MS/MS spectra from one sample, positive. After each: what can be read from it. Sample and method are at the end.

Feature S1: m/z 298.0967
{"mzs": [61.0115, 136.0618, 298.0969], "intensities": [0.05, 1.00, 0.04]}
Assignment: Neutral formula C11H15N5O3S ([M+H]+); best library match 5'-methylthioadenosine, SMILES CSCC1OC(n2cnc3c(N)ncnc32)C(O)C1O. Isomers are not excluded. Collision energy 27.5.
Peaks:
298.0969 C11H16N5O3S+ (precursor)
136.0618 C5H6N5+ protonated adenine
61.0115 C2H5S+

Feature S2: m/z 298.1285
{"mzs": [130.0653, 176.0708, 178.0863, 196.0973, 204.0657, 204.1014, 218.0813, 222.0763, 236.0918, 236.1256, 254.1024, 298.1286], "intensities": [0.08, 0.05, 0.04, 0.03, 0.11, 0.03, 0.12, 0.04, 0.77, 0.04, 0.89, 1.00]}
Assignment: The ion is C14H20NO6+. (p = 0.96). Collision energy 27.5.
Peaks:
298.1286 C14H20NO6+ (precursor)
254.1024 C12H16NO5+ loss of C2H4O
236.0918 C12H14NO4+ loss of C2H6O2
222.0763 C11H12NO4+ loss of C3H8O2
218.0813 C12H12NO3+ loss of C2H8O3
204.0657 C11H10NO3+ loss of C3H10O3
178.0863 C10H12NO2+
176.0708 C10H10NO2+
130.0653 C9H8N+

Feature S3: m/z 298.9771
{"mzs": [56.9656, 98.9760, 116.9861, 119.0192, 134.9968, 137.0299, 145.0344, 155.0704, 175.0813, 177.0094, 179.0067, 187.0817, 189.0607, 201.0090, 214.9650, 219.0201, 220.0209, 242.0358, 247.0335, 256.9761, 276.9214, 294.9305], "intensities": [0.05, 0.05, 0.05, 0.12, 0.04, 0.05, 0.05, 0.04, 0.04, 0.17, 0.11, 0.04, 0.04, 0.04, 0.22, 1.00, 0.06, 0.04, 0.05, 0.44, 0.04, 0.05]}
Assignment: Unknown. Collision energy 27.5.

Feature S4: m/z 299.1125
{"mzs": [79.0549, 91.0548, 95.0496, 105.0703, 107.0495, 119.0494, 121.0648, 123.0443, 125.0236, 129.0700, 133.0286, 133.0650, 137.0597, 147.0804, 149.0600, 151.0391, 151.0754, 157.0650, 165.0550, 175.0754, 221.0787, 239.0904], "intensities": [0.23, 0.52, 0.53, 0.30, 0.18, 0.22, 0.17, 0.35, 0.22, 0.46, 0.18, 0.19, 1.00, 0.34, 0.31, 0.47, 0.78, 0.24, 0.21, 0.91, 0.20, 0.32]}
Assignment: Likely formula C14H18O7 ([M+H]+, ion C14H19O7+). (p = 0.91). Collision energy 27.5.
Peaks:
175.0754 C11H11O2+
165.0550 C9H9O3+
157.0650 C11H9O+
151.0754 C9H11O2+
151.0391 C8H7O3+
149.0600 C9H9O2+
147.0804 C10H11O+
137.0597 C8H9O2+
133.0650 C9H9O+
133.0286 C8H5O2+
129.0700 C10H9+
125.0236 C6H5O3+
123.0443 C7H7O2+
121.0648 C8H9O+
119.0494 C8H7O+
107.0495 C7H7O+
105.0703 C8H9+
95.0496 C6H7O+
91.0548 C7H7+
79.0549 C6H7+

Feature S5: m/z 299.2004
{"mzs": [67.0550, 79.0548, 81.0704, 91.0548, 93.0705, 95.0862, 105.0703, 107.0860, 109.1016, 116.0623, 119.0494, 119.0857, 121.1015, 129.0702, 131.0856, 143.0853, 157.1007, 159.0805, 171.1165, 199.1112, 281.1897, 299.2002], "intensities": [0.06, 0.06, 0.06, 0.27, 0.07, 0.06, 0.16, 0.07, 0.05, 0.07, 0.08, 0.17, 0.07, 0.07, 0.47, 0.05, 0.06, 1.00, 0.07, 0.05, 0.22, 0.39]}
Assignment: The ion is C20H27O2+. (p = 1.00). Collision energy 27.5.
Peaks:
299.2002 C20H27O2+ (precursor)
281.1897 C20H25O+ loss of H2O
199.1112 C14H15O+
171.1165 C13H15+
159.0805 C11H11O+
157.1007 C12H13+
143.0853 C11H11+
131.0856 C10H11+
129.0702 C10H9+
121.1015 C9H13+
119.0857 C9H11+
119.0494 C8H7O+
109.1016 C8H13+
107.0860 C8H11+
105.0703 C8H9+
95.0862 C7H11+
93.0705 C7H9+
91.0548 C7H7+
81.0704 C6H9+
79.0548 C6H7+
67.0550 C5H7+

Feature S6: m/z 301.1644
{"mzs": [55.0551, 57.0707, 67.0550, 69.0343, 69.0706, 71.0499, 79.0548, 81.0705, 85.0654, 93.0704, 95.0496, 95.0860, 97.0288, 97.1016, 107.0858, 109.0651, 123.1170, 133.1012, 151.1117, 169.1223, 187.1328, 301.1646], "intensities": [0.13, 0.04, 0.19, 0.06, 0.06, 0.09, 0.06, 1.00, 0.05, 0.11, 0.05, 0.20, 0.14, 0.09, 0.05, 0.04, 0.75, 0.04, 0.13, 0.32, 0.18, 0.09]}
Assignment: Likely formula C15H24O6 ([M+H]+, ion C15H25O6+). (p = 0.92). Collision energy 27.5.
Peaks:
301.1646 C15H25O6+ (precursor)
187.1328 C10H19O3+
169.1223 C10H17O2+
151.1117 C10H15O+
123.1170 C9H15+
107.0858 C8H11+
97.1016 C7H13+
97.0288 C5H5O2+
95.0860 C7H11+
95.0496 C6H7O+
93.0704 C7H9+
85.0654 C5H9O+
81.0705 C6H9+
79.0548 C6H7+
71.0499 C4H7O+
69.0706 C5H9+
69.0343 C4H5O+
67.0550 C5H7+
55.0551 C4H7+

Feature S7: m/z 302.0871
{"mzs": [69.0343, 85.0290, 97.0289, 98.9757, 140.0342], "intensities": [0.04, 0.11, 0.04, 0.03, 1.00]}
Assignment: Likely formula C12H15NO8 ([M+H]+, ion C12H16NO8+). (p = 0.98). Collision energy 27.5.
Structure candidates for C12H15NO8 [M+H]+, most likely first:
0.10 O=C(O)c1cn(C2OC(CO)C(O)C(O)C2O)ccc1=O (in silico)
0.07 O=C(O)c1cnccc1OC1OC(CO)C(O)C(O)C1O
0.83 other
Peaks:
140.0342 C6H6NO3+
97.0289 C5H5O2+
85.0290 C4H5O2+
69.0343 C4H5O+

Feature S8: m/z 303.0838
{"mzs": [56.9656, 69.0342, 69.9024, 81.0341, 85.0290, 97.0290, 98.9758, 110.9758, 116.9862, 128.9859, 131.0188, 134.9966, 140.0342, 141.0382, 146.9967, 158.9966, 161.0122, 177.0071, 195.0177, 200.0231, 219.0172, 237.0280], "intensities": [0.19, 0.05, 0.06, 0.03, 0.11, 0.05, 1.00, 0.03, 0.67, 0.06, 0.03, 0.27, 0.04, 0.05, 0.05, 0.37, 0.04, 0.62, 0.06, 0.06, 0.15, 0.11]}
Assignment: Unknown. Collision energy 27.5.

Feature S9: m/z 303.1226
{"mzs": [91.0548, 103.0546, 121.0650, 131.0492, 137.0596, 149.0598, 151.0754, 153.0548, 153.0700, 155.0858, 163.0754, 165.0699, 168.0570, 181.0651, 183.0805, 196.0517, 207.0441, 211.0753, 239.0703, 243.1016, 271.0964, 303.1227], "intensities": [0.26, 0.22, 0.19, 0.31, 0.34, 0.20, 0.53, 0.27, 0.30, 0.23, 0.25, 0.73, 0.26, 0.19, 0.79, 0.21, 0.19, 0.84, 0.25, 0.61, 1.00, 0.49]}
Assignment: Likely formula C17H18O5 ([M+H]+, ion C17H19O5+). (p = 0.83). Collision energy 27.5.
Peaks:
303.1227 C17H19O5+ (precursor)
271.0964 C16H15O4+ loss of CH4O
243.1016 C15H15O3+ loss of C2H4O2
239.0703 C15H11O3+ loss of C2H8O2
211.0753 C14H11O2+ loss of C3H8O3
196.0517 C13H8O2+•
183.0805 C13H11O+
181.0651 C13H9O+
168.0570 C12H8O+•
165.0699 C13H9+
163.0754 C10H11O2+
155.0858 C12H11+
153.0700 C12H9+
153.0548 C8H9O3+
151.0754 C9H11O2+
149.0598 C9H9O2+
137.0596 C8H9O2+
131.0492 C9H7O+
121.0650 C8H9O+
103.0546 C8H7+
91.0548 C7H7+

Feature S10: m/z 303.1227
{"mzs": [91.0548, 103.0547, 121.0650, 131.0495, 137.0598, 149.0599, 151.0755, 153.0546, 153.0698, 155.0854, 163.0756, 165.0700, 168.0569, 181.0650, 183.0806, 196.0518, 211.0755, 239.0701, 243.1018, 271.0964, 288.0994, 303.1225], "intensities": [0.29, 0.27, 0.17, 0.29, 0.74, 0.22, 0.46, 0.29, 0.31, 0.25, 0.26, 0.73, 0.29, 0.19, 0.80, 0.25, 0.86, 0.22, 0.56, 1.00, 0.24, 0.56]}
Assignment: Likely formula C17H18O5 ([M+H]+, ion C17H19O5+). (p = 0.84). Collision energy 27.5.
Peaks:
303.1225 C17H19O5+ (precursor)
288.0994 C16H16O5+•
271.0964 C16H15O4+ loss of CH4O
243.1018 C15H15O3+ loss of C2H4O2
239.0701 C15H11O3+ loss of C2H8O2
211.0755 C14H11O2+ loss of C3H8O3
196.0518 C13H8O2+•
183.0806 C13H11O+
181.0650 C13H9O+
168.0569 C12H8O+•
165.0700 C13H9+
163.0756 C10H11O2+
155.0854 C12H11+
153.0698 C12H9+
153.0546 C8H9O3+
151.0755 C9H11O2+
149.0599 C9H9O2+
137.0598 C8H9O2+
131.0495 C9H7O+
121.0650 C8H9O+
103.0547 C8H7+
91.0548 C7H7+

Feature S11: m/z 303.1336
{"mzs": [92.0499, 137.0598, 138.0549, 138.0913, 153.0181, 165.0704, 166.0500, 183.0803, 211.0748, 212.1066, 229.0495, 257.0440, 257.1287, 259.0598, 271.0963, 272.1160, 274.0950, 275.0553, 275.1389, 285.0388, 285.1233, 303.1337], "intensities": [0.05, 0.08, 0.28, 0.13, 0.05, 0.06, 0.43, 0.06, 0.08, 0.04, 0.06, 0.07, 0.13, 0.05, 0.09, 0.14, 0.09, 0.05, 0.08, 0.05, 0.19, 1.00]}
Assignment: Likely formula C16H18N2O4 ([M+H]+, ion C16H19N2O4+). (p = 0.79). Collision energy 27.5.
Peaks:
303.1337 C16H19N2O4+ (precursor)
285.1233 C16H17N2O3+ loss of H2O
275.1389 C15H19N2O3+ loss of CO
274.0950 C14H14N2O4+•
272.1160 C15H16N2O3+•
257.1287 C15H17N2O2+ loss of CH2O2
229.0495 C13H9O4+ loss of C3H10N2
212.1066 C14H14NO+ loss of C2H5NO3
211.0748 C14H11O2+ loss of C2H8N2O2
183.0803 C13H11O+
166.0500 C8H8NO3+
165.0704 C13H9+
153.0181 C7H5O4+
138.0913 C8H12NO+
138.0549 C7H8NO2+
137.0598 C8H9O2+
92.0499 C6H6N+

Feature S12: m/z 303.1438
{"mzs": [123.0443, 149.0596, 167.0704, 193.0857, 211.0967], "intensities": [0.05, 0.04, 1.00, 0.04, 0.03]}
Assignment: Likely formula C14H22O7 ([M+H]+, ion C14H23O7+). (p = 0.85). Collision energy 27.5.
Peaks:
193.0857 C11H13O3+
167.0704 C9H11O3+
123.0443 C7H7O2+

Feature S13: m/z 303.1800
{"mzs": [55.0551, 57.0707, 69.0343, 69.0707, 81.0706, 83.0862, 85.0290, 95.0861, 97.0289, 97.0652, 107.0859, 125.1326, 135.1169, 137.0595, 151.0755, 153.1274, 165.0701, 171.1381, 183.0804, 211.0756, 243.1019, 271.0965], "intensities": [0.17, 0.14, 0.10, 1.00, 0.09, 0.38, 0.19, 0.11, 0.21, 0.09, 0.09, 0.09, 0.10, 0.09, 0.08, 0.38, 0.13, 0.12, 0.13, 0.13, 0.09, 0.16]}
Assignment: The ion is C15H27O6+. (p = 0.94). Collision energy 27.5.
Peaks:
171.1381 C10H19O2+
165.0701 C13H9+
153.1274 C10H17O+
151.0755 C9H11O2+
137.0595 C8H9O2+
135.1169 C10H15+
125.1326 C9H17+
107.0859 C8H11+
97.0652 C6H9O+
97.0289 C5H5O2+
95.0861 C7H11+
85.0290 C4H5O2+
83.0862 C6H11+
81.0706 C6H9+
69.0707 C5H9+
69.0343 C4H5O+
57.0707 C4H9+
55.0551 C4H7+

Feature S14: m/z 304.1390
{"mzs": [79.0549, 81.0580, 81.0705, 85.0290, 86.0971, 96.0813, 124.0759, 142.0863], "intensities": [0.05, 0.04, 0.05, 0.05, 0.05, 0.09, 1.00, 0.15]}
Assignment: The ion is C13H22NO7+. (p = 1.00). Collision energy 27.5.
Peaks:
142.0863 C7H12NO2+
124.0759 C7H10NO+
96.0813 C6H10N+
86.0971 C5H12N+
85.0290 C4H5O2+
81.0705 C6H9+
79.0549 C6H7+

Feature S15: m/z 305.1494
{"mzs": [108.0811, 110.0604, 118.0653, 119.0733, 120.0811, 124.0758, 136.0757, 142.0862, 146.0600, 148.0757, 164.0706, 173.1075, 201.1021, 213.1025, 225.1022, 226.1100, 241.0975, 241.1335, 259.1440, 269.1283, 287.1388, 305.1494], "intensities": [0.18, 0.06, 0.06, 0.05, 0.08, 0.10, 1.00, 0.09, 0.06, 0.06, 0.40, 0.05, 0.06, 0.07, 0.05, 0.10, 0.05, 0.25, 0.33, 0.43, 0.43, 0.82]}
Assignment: Likely formula C16H20N2O4 ([M+H]+, ion C16H21N2O4+). (p = 0.86). Collision energy 27.5.
Peaks:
305.1494 C16H21N2O4+ (precursor)
287.1388 C16H19N2O3+ loss of H2O
269.1283 C16H17N2O2+ loss of 2 H2O
259.1440 C15H19N2O2+ loss of CH2O2
241.1335 C15H17N2O+ loss of CH2O2 + H2O
241.0975 C14H13N2O2+ loss of C2H8O2
226.1100 C14H14N2O+•
225.1022 C14H13N2O+ loss of C2H8O3
213.1025 C13H13N2O+ loss of C3H8O3
201.1021 C12H13N2O+
173.1075 C11H13N2+
164.0706 C9H10NO2+
148.0757 C9H10NO+
146.0600 C9H8NO+
142.0862 C7H12NO2+
136.0757 C8H10NO+
124.0758 C7H10NO+
120.0811 C8H10N+
118.0653 C8H8N+
110.0604 C6H8NO+
108.0811 C7H10N+

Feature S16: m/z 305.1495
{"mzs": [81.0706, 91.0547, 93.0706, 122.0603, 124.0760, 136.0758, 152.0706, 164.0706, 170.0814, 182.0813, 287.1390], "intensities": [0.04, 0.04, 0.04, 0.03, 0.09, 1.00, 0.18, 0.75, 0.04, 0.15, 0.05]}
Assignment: Level 3: related to the [M+H]+ ion of Lycorine, OC1C=C2CCN3Cc4cc5c(cc4C(C1O)C23)OCO5, with +H3N (+17.0265 Da). 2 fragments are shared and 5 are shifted. Ion formula C16H21N2O4+. The link is tentative. Collision energy 27.5.
Peaks:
287.1390 C16H19N2O3+ loss of H2O
164.0706 C9H10NO2+
152.0706 C8H10NO2+
136.0758 C8H10NO+
124.0760 C7H10NO+

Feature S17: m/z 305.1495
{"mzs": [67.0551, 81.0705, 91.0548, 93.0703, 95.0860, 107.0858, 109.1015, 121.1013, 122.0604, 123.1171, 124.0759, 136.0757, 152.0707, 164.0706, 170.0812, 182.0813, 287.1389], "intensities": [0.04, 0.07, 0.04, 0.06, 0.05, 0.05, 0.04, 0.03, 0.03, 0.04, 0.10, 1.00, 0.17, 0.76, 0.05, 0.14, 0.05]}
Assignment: The ion is C16H21N2O4+. Class: Pyridines and derivatives. (p = 1.00). Collision energy 27.5.
Peaks:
287.1389 C16H19N2O3+ loss of H2O
182.0813 C9H12NO3+
170.0812 C8H12NO3+
164.0706 C9H10NO2+
152.0707 C8H10NO2+
136.0757 C8H10NO+
124.0759 C7H10NO+
107.0858 C8H11+
95.0860 C7H11+
93.0703 C7H9+
91.0548 C7H7+
81.0705 C6H9+

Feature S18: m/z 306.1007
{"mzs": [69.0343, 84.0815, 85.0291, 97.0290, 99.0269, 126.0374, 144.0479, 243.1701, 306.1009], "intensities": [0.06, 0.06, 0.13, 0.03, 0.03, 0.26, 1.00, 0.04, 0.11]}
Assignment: Likely formula C12H19NO6S ([M+H]+, ion C12H20NO6S+). (p = 0.95). Collision energy 27.5.
Structure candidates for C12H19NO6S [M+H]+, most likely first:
0.21 Cc1ncsc1CCOC1OC(CO)C(O)C(O)C1O (in silico)
0.03 Cc1csc(CCOC2OC(CO)C(O)C(O)C2O)n1
0.76 other
Peaks:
306.1009 C12H20NO6S+ (precursor)
144.0479 C6H10NOS+
126.0374 C6H8NS+
85.0291 C4H5O2+
84.0815 C5H10N+
69.0343 C4H5O+

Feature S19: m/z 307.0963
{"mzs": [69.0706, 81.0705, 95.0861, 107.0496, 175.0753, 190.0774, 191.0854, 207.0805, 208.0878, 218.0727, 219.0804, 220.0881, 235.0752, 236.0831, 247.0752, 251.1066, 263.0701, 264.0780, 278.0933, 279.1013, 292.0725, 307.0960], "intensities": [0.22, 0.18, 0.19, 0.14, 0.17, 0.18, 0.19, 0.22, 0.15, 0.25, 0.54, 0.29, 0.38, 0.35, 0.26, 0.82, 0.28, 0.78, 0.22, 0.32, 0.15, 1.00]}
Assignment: The ion is C19H15O4+. (p = 1.00). Collision energy 27.5.
Peaks:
307.0960 C19H15O4+ (precursor)
279.1013 C18H15O3+ loss of CO
264.0780 C17H12O3+•
263.0701 C17H11O3+ loss of C2H4O
251.1066 C17H15O2+ loss of C2O2
247.0752 C17H11O2+ loss of C2H4O2
236.0831 C16H12O2+•
235.0752 C16H11O2+ loss of C3H4O2
220.0881 C16H12O+•
219.0804 C16H11O+ loss of C3H4O3
218.0727 C16H10O+•
208.0878 C15H12O+•
207.0805 C15H11O+
191.0854 C15H11+
190.0774 C15H10+•
175.0753 C11H11O2+
107.0496 C7H7O+

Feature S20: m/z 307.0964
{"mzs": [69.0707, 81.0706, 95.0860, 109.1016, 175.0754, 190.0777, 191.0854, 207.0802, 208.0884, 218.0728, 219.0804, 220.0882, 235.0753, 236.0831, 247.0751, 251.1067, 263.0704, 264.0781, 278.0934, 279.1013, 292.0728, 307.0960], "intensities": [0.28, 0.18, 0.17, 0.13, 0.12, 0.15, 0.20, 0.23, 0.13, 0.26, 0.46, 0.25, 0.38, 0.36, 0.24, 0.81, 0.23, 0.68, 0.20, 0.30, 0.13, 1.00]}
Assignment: The ion is C19H15O4+. (p = 1.00). Collision energy 27.5.
Peaks:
307.0960 C19H15O4+ (precursor)
292.0728 C18H12O4+•
279.1013 C18H15O3+ loss of CO
278.0934 C18H14O3+•
264.0781 C17H12O3+•
263.0704 C17H11O3+ loss of C2H4O
251.1067 C17H15O2+ loss of C2O2
247.0751 C17H11O2+ loss of C2H4O2
236.0831 C16H12O2+•
235.0753 C16H11O2+ loss of C3H4O2
220.0882 C16H12O+•
219.0804 C16H11O+ loss of C3H4O3
218.0728 C16H10O+•
208.0884 C15H12O+•
207.0802 C15H11O+
191.0854 C15H11+
190.0777 C15H10+•
175.0754 C11H11O2+

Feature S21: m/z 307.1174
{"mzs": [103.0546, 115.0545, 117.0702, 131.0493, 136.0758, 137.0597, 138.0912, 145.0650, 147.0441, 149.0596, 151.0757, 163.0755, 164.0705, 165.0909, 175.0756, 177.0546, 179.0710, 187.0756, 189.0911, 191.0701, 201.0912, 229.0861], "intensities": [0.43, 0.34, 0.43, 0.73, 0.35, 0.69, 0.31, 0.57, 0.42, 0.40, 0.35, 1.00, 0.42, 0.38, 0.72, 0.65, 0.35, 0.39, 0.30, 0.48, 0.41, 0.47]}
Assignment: The ion is C16H19O6+. (p = 0.99). Collision energy 27.5.
Peaks:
229.0861 C14H13O3+ loss of C2H6O3
201.0912 C13H13O2+
191.0701 C11H11O3+
189.0911 C12H13O2+
187.0756 C12H11O2+
179.0710 C10H11O3+
177.0546 C10H9O3+
175.0756 C11H11O2+
165.0909 C10H13O2+
163.0755 C10H11O2+
151.0757 C9H11O2+
149.0596 C9H9O2+
147.0441 C9H7O2+
145.0650 C10H9O+
137.0597 C8H9O2+
131.0493 C9H7O+
117.0702 C9H9+
115.0545 C9H7+
103.0546 C8H7+

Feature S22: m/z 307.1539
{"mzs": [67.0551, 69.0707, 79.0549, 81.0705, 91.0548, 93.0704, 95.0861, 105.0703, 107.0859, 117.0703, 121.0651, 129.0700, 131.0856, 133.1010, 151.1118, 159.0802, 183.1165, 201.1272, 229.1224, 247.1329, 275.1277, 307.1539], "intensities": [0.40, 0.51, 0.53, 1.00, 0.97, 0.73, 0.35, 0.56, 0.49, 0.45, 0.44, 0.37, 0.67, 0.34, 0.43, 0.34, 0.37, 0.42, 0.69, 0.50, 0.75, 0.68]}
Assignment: Likely formula C17H22O5 ([M+H]+, ion C17H23O5+). (p = 0.87). Collision energy 27.5.
Peaks:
307.1539 C17H23O5+ (precursor)
275.1277 C16H19O4+ loss of CH4O
247.1329 C15H19O3+ loss of C2H4O2
229.1224 C15H17O2+ loss of C2H6O3
201.1272 C14H17O+
183.1165 C14H15+
159.0802 C11H11O+
151.1118 C10H15O+
133.1010 C10H13+
131.0856 C10H11+
129.0700 C10H9+
121.0651 C8H9O+
117.0703 C9H9+
107.0859 C8H11+
105.0703 C8H9+
95.0861 C7H11+
93.0704 C7H9+
91.0548 C7H7+
81.0705 C6H9+
79.0549 C6H7+
69.0707 C5H9+
67.0551 C5H7+

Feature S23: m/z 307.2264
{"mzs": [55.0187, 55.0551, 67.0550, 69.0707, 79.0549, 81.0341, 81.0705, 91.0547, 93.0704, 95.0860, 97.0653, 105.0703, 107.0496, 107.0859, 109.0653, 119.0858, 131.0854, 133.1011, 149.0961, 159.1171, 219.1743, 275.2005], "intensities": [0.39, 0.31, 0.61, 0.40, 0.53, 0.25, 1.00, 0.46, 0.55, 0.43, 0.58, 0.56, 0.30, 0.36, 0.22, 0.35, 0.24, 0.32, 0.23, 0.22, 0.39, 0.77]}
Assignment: The ion is C19H31O3+. (p = 1.00). Collision energy 27.5.
Structure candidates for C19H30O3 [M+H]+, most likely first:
0.10 CCC=CCC1C(=O)C=CC1CCCCCCCC(=O)OC
0.90 other
Peaks:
275.2005 C18H27O2+ loss of CH4O
219.1743 C15H23O+ loss of C4H8O2
159.1171 C12H15+
149.0961 C10H13O+
133.1011 C10H13+
131.0854 C10H11+
119.0858 C9H11+
109.0653 C7H9O+
107.0859 C8H11+
107.0496 C7H7O+
105.0703 C8H9+
97.0653 C6H9O+
95.0860 C7H11+
93.0704 C7H9+
91.0547 C7H7+
81.0705 C6H9+
81.0341 C5H5O+
79.0549 C6H7+
69.0707 C5H9+
67.0550 C5H7+
55.0551 C4H7+
55.0187 C3H3O+

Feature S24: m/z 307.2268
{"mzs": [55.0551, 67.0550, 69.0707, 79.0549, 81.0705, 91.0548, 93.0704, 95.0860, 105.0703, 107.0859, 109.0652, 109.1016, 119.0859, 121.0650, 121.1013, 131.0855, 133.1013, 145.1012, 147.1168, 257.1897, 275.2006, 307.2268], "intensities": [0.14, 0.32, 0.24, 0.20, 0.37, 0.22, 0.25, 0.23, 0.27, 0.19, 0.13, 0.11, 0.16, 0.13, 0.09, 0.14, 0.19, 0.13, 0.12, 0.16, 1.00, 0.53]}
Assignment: The ion is C19H31O3+. (p = 1.00). Collision energy 27.5.
Structure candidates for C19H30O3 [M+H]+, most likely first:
0.10 CCC=CCC1C(=O)C=CC1CCCCCCCC(=O)OC
0.90 other
Peaks:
307.2268 C19H31O3+ (precursor)
275.2006 C18H27O2+ loss of CH4O
257.1897 C18H25O+ loss of CH6O2
147.1168 C11H15+
145.1012 C11H13+
133.1013 C10H13+
131.0855 C10H11+
121.1013 C9H13+
121.0650 C8H9O+
119.0859 C9H11+
109.1016 C8H13+
109.0652 C7H9O+
107.0859 C8H11+
105.0703 C8H9+
95.0860 C7H11+
93.0704 C7H9+
91.0548 C7H7+
81.0705 C6H9+
79.0549 C6H7+
69.0707 C5H9+
67.0550 C5H7+
55.0551 C4H7+

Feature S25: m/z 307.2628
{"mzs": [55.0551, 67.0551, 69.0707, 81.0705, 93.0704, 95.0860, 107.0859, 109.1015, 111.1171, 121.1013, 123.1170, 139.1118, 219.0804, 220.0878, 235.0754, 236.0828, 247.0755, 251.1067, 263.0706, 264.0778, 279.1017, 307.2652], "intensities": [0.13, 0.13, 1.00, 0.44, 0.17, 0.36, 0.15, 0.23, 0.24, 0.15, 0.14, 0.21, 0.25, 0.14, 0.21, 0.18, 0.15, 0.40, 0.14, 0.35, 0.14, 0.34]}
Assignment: The ion is C20H35O2+. (p = 0.99). Collision energy 27.5.
Peaks:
307.2652 C20H35O2+ (precursor)
139.1118 C9H15O+
123.1170 C9H15+
121.1013 C9H13+
111.1171 C8H15+
109.1015 C8H13+
107.0859 C8H11+
95.0860 C7H11+
93.0704 C7H9+
81.0705 C6H9+
69.0707 C5H9+
67.0551 C5H7+
55.0551 C4H7+

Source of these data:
Source given for the study: Lonicera japonica
Instrument: Q Exactive
Project: Reference metabolome of Lonicera japonica, several tissues, redundant spectra removed
